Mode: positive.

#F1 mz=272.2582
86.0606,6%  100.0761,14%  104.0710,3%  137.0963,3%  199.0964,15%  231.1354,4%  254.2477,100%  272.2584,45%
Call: Ion C16H34NO2+, likely [M+H]+ of C16H33NO2; structure open. RT = 9.0 min.
Assigned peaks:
  86.0606 = C4H8NO+
  100.0761 = C5H10NO+
  254.2477 = C16H32NO+ (loss of H2O)
  272.2584 = C16H34NO2+ precursor

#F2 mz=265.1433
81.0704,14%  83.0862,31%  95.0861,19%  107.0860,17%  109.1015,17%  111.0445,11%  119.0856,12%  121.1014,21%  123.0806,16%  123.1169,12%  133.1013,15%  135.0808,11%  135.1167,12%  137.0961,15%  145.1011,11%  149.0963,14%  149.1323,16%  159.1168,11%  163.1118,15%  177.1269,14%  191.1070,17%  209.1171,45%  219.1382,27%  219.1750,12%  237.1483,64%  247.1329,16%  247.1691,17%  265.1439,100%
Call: The ion is C15H21O4+. RT = 9.0 min.
Assigned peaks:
  81.0704 = C6H9+
  83.0862 = C6H11+
  95.0861 = C7H11+
  107.0860 = C8H11+
  109.1015 = C8H13+
  111.0445 = C6H7O2+
  119.0856 = C9H11+
  123.1169 = C9H15+
  135.1167 = C10H15+
  145.1011 = C11H13+
  149.0963 = C10H13O+
  149.1323 = C11H17+
  159.1168 = C12H15+
  163.1118 = C11H15O+
  191.1070 = C12H15O2+ (loss of C3H6O2)
  209.1171 = C12H17O3+ (loss of C3H4O)
  219.1382 = C14H19O2+ (loss of CH2O2)
  237.1483 = C14H21O3+ (loss of CO)
  247.1329 = C15H19O3+ (loss of H2O)
  265.1439 = C15H21O4+ precursor

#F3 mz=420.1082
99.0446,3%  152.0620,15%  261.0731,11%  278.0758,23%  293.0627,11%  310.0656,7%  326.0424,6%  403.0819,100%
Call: The ion is C24H22NO2S2+. Another ion of the same compound would help confirm this. RT = 9.0 min.
Assigned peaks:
  152.0620 = C12H8+•
  261.0731 = C18H13S+
  278.0758 = C18H14OS+•
  403.0819 = C24H19O2S2+ (loss of NH3)

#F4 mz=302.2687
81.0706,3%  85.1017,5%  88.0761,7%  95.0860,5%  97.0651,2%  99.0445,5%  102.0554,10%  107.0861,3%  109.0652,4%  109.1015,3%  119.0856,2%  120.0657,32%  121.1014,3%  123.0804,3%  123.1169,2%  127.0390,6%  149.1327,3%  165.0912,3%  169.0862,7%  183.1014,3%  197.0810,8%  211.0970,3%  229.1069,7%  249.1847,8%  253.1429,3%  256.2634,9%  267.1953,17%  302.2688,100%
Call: The ion is C17H36NO3+. RT = 9.1 min.
Assigned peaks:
  81.0706 = C6H9+
  85.1017 = C6H13+
  88.0761 = C4H10NO+
  95.0860 = C7H11+
  97.0651 = C6H9O+
  99.0445 = C5H7O2+
  102.0554 = C4H8NO2+
  107.0861 = C8H11+
  109.0652 = C7H9O+
  109.1015 = C8H13+
  119.0856 = C9H11+
  120.0657 = C4H10NO3+
  123.1169 = C9H15+
  149.1327 = C11H17+
  256.2634 = C16H34NO+ (loss of CH2O2)
  302.2688 = C17H36NO3+ precursor

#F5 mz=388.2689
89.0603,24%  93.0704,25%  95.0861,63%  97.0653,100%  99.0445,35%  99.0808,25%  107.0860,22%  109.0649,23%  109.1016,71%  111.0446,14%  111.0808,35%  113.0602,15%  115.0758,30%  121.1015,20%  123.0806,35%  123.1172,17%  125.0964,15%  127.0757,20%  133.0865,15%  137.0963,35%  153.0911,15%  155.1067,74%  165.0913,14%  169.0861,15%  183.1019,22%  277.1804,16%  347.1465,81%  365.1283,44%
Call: Ion C20H38NO6+, likely [M+NH4]+ of C20H34O6; structure open. RT = 9.1 min.
Assigned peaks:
  89.0603 = C4H9O2+
  93.0704 = C7H9+
  95.0861 = C7H11+
  97.0653 = C6H9O+
  99.0445 = C5H7O2+
  99.0808 = C6H11O+
  107.0860 = C8H11+
  109.0649 = C7H9O+
  109.1016 = C8H13+
  111.0446 = C6H7O2+
  111.0808 = C7H11O+
  113.0602 = C6H9O2+
  115.0758 = C6H11O2+
  123.1172 = C9H15+
  125.0964 = C8H13O+
  127.0757 = C7H11O2+
  153.0911 = C9H13O2+
  155.1067 = C9H15O2+
  165.0913 = C10H13O2+
  169.0861 = C9H13O3+
  183.1019 = C10H15O3+
  277.1804 = C17H25O3+

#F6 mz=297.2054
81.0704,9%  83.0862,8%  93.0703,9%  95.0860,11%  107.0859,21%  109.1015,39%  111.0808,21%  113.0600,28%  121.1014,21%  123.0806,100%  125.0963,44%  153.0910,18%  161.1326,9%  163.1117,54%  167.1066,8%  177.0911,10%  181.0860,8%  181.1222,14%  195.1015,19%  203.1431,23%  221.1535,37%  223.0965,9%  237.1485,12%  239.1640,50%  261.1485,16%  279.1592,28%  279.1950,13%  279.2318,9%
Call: Best ion formula, uncertain: C17H29O4+. RT = 9.1 min.
Assigned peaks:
  81.0704 = C6H9+
  83.0862 = C6H11+
  93.0703 = C7H9+
  95.0860 = C7H11+
  107.0859 = C8H11+
  109.1015 = C8H13+
  111.0808 = C7H11O+
  113.0600 = C6H9O2+
  125.0963 = C8H13O+
  153.0910 = C9H13O2+
  161.1326 = C12H17+
  163.1117 = C11H15O+
  167.1066 = C10H15O2+
  181.0860 = C10H13O3+
  181.1222 = C11H17O2+
  195.1015 = C11H15O3+
  203.1431 = C14H19O+ (loss of C3H10O3)
  221.1535 = C14H21O2+ (loss of C3H8O2)
  237.1485 = C14H21O3+ (loss of C3H8O)
  239.1640 = C14H23O3+ (loss of C3H6O)

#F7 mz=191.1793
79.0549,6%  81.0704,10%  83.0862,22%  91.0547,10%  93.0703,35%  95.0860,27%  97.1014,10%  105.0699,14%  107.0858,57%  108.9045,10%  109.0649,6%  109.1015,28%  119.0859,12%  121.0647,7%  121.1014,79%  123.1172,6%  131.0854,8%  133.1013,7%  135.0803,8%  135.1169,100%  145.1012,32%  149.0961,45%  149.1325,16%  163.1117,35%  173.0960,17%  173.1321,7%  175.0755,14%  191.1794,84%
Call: The ion is C14H23+. RT = 9.1 min.
Assigned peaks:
  79.0549 = C6H7+
  81.0704 = C6H9+
  83.0862 = C6H11+
  91.0547 = C7H7+
  93.0703 = C7H9+ (loss of C7H14)
  95.0860 = C7H11+ (loss of C7H12)
  97.1014 = C7H13+ (loss of C7H10)
  105.0699 = C8H9+ (loss of C6H14)
  107.0858 = C8H11+ (loss of C6H12)
  109.1015 = C8H13+ (loss of C6H10)
  119.0859 = C9H11+ (loss of C5H12)
  123.1172 = C9H15+ (loss of C5H8)
  135.1169 = C10H15+ (loss of C4H8)
  149.1325 = C11H17+ (loss of C3H6)
  191.1794 = C14H23+ precursor

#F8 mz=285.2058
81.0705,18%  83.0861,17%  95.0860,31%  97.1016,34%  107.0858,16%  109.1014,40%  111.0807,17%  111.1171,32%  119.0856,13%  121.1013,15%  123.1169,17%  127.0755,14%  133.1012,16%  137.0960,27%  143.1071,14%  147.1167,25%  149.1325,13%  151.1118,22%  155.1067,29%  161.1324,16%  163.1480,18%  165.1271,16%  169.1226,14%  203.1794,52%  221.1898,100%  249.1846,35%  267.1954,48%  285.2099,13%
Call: The ion is C16H29O4+. RT = 9.2 min.
Assigned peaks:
  81.0705 = C6H9+
  83.0861 = C6H11+
  95.0860 = C7H11+
  97.1016 = C7H13+
  107.0858 = C8H11+
  109.1014 = C8H13+
  111.0807 = C7H11O+
  111.1171 = C8H15+
  119.0856 = C9H11+
  123.1169 = C9H15+
  127.0755 = C7H11O2+
  143.1071 = C8H15O2+
  147.1167 = C11H15+
  149.1325 = C11H17+
  151.1118 = C10H15O+
  155.1067 = C9H15O2+
  163.1480 = C12H19+
  165.1271 = C11H17O+
  169.1226 = C10H17O2+
  203.1794 = C15H23+ (loss of CH6O4)
  221.1898 = C15H25O+ (loss of CH2O2 + H2O)
  249.1846 = C16H25O2+ (loss of 2 H2O)
  267.1954 = C16H27O3+ (loss of H2O)
  285.2099 = C16H29O4+ precursor

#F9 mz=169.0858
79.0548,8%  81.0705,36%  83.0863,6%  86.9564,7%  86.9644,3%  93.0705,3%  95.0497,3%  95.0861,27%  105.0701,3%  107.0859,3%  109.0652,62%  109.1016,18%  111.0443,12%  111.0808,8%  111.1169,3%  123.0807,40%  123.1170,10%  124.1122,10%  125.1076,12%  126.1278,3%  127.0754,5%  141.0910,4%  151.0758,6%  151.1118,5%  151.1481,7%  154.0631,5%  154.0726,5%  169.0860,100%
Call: The ion is C9H13O3+. RT = 9.2 min.
Assigned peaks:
  79.0548 = C6H7+ (loss of C3H6O3)
  81.0705 = C6H9+ (loss of C3H4O3)
  83.0863 = C6H11+ (loss of C3H2O3)
  93.0705 = C7H9+ (loss of C2H4O3)
  95.0497 = C6H7O+ (loss of C3H6O2)
  95.0861 = C7H11+ (loss of C2H2O3)
  105.0701 = C8H9+ (loss of CH2O2 + H2O)
  107.0859 = C8H11+ (loss of CH2O3)
  109.0652 = C7H9O+ (loss of C2H4O2)
  111.0443 = C6H7O2+ (loss of C3H6O)
  111.0808 = C7H11O+ (loss of C2H2O2)
  127.0754 = C7H11O2+ (loss of C2H2O)
  141.0910 = C8H13O2+ (loss of CO)
  151.0758 = C9H11O2+ (loss of H2O)
  169.0860 = C9H13O3+ precursor

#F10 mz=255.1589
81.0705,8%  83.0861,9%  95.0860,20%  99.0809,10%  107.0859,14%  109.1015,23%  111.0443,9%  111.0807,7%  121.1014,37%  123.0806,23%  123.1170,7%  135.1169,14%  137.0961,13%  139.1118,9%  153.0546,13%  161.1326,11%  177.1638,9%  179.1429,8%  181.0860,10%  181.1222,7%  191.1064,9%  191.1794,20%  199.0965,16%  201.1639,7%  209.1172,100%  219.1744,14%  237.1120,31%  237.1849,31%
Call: The ion is C14H23O4+. Another ion of the same compound would help confirm this. RT = 9.3 min.
Assigned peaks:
  81.0705 = C6H9+
  83.0861 = C6H11+
  95.0860 = C7H11+
  99.0809 = C6H11O+
  107.0859 = C8H11+
  109.1015 = C8H13+
  111.0443 = C6H7O2+
  111.0807 = C7H11O+
  123.1170 = C9H15+
  135.1169 = C10H15+
  139.1118 = C9H15O+
  153.0546 = C8H9O3+
  161.1326 = C12H17+ (loss of C2H6O4)
  177.1638 = C13H21+ (loss of CH2O4)
  179.1429 = C12H19O+ (loss of C2H4O3)
  181.0860 = C10H13O3+ (loss of C4H10O)
  181.1222 = C11H17O2+ (loss of C3H6O2)
  191.1064 = C12H15O2+ (loss of C2H8O2)
  199.0965 = C10H15O4+ (loss of C4H8)
  209.1172 = C12H17O3+ (loss of C2H6O)

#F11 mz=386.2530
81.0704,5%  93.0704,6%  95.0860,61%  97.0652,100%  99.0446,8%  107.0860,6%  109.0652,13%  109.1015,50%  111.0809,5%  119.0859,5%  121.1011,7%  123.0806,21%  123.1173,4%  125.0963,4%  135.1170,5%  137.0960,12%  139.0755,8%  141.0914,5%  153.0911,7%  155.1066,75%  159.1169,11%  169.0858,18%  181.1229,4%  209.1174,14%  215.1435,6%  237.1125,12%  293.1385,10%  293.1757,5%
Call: Ion C20H36NO6+, likely [M+NH4]+ of C20H32O6; structure open. RT = 9.3 min.
Assigned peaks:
  81.0704 = C6H9+
  93.0704 = C7H9+
  95.0860 = C7H11+
  97.0652 = C6H9O+
  99.0446 = C5H7O2+
  107.0860 = C8H11+
  109.0652 = C7H9O+
  109.1015 = C8H13+
  111.0809 = C7H11O+
  119.0859 = C9H11+
  123.1173 = C9H15+
  125.0963 = C8H13O+
  135.1170 = C10H15+
  139.0755 = C8H11O2+
  141.0914 = C8H13O2+
  153.0911 = C9H13O2+
  155.1066 = C9H15O2+
  159.1169 = C12H15+
  169.0858 = C9H13O3+
  181.1229 = C11H17O2+
  209.1174 = C12H17O3+
  293.1757 = C17H25O4+ (loss of C3H11NO2)

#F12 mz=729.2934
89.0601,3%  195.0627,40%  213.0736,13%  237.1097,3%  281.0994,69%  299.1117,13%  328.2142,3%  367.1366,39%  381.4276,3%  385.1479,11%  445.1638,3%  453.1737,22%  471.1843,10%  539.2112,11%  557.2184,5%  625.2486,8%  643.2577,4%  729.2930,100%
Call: Ion C32H50NaO17+, likely [M+Na]+ of C32H50O17; structure open. RT = 9.3 min.
Ranked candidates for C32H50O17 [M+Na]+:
  CC(O)CC(=O)OC(C)CC(=O)OC(C)CC(=O)OC(C)CC(=O)OC(C)CC(=O)OC(C)CC(=O)OC(C)CC(=O)OC(C)CC(=O)O (in silico) (0.23)
  none of these (0.77)
Assigned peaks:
  89.0601 = C4H9O2+
  195.0627 = C8H12NaO4+
  213.0736 = C8H14NaO5+
  281.0994 = C12H18NaO6+
  299.1117 = C12H20NaO7+
  367.1366 = C16H24NaO8+
  385.1479 = C16H26NaO9+
  453.1737 = C20H30NaO10+
  471.1843 = C20H32NaO11+
  539.2112 = C24H36NaO12+
  643.2577 = C28H44NaO15+ (loss of C4H6O2)
  729.2930 = C32H50NaO17+ precursor

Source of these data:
Mass spectrometer: Q Exactive
Run type: blank
Method: IODA acquisition, positive mode
Study: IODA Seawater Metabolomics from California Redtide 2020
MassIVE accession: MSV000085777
